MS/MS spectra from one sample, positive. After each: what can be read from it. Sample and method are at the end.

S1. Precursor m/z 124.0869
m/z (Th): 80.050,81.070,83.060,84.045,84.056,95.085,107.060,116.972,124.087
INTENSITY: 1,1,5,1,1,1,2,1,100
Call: Ion formula C6H10N3+; adduct and structure open. Retention 9.3 min.
Peak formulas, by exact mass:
80.050 C5H6N+ (loss of CH4N2)
83.060 C4H7N2+ (loss of C2H3N)
84.056 C3H6N3+ (loss of C3H4)
107.060 C6H7N2+ (loss of NH3)
124.087 precursor

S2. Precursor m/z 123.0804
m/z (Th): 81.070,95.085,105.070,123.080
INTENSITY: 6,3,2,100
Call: C8H11O+; most likely C8H10O as [M+H]+. No structure assigned. Retention 9.7 min.
Ranked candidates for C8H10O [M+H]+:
2-Phenylethanol, OCCc1ccccc1: 0.14
something else: 0.86
Peak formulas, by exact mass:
81.070 C6H9+ (loss of C2H2O)
95.085 C7H11+ (loss of CO)
105.070 C8H9+ (loss of H2O)
123.080 precursor

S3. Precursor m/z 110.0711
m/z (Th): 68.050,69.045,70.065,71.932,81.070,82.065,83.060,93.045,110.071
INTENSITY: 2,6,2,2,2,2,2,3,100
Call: Ion formula C5H8N3+; adduct and structure open. Retention 11.7 min.
Peak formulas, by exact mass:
68.050 C4H6N+ (loss of CH2N2)
69.045 C3H5N2+ (loss of C2H3N)
70.065 C4H8N+ (loss of CN2)
83.060 C4H7N2+ (loss of HCN)
93.045 C5H5N2+ (loss of NH3)
110.071 precursor

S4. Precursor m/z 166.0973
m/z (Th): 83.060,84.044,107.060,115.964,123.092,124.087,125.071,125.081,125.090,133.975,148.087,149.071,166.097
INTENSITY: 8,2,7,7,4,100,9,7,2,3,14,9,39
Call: Ion formula C8H12N3O+; adduct and structure open. Retention 11.8 min.
Peak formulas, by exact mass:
83.060 C4H7N2+ (loss of C4H5NO)
107.060 C6H7N2+ (loss of C2H5NO)
123.092 C7H11N2+ (loss of HNCO)
124.087 C6H10N3+ (loss of C2H2O)
125.071 C6H9N2O+ (loss of C2H3N)
148.087 C8H10N3+ (loss of H2O)
149.071 C8H9N2O+ (loss of NH3)
166.097 precursor

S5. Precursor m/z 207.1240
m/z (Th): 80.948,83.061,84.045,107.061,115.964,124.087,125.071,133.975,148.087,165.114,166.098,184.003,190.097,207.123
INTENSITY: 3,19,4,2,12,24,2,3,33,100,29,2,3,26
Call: Ion formula C10H15N4O+; adduct and structure open. Retention 11.8 min.
Peak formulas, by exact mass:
83.061 C4H7N2+
124.087 C6H10N3+ (loss of C4H5NO)
148.087 C8H10N3+ (loss of C2H5NO)
165.114 C8H13N4+ (loss of C2H2O)
166.098 C8H12N3O+ (loss of C2H3N)
207.123 precursor

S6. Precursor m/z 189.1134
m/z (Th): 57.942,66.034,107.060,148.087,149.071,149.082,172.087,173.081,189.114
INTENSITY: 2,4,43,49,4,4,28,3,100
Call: Ion formula C10H13N4+; adduct and structure open. Retention 11.8 min.
Peak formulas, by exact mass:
66.034 C4H4N+
107.060 C6H7N2+ (loss of C4H6N2)
148.087 C8H10N3+ (loss of C2H3N)
149.082 C7H9N4+ (loss of C3H4)
172.087 C10H10N3+ (loss of NH3)
173.081 C9H9N4+ (loss of CH4)
189.114 precursor

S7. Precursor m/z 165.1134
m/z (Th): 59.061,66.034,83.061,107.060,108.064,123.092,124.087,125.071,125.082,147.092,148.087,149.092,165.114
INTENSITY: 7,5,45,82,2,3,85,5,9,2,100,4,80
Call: Ion formula C8H13N4+; adduct and structure open. Retention 11.8 min.
Peak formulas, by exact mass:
59.061 C2H7N2+
66.034 C4H4N+ (loss of C4H9N3)
83.061 C4H7N2+ (loss of C4H6N2)
107.060 C6H7N2+ (loss of C2H6N2)
124.087 C6H10N3+ (loss of C2H3N)
125.082 C5H9N4+ (loss of C3H4)
148.087 C8H10N3+ (loss of NH3)
165.114 precursor

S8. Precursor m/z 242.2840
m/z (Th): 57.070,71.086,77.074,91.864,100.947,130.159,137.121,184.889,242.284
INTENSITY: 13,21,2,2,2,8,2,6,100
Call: Ion formula C16H36N+; adduct and structure open. Retention 11.9 min.
Peak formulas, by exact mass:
57.070 C4H9+
71.086 C5H11+
130.159 C8H20N+
242.284 precursor

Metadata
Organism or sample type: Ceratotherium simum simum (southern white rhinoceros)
Acquired on: Q Exactive
Study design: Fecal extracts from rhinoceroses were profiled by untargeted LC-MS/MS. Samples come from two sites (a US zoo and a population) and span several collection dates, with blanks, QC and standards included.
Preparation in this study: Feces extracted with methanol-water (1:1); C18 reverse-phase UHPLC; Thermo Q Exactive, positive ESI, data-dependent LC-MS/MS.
Sex: female
Material: feces
Setting: zoo
Method: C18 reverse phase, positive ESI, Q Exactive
Health: healthy
Extract: methanol-water (1:1)
Latitude and longitude as deposited: 32.88 N, 117.23 W
Data set: SD Zoo - Rhino fecal samples 2019
Accession: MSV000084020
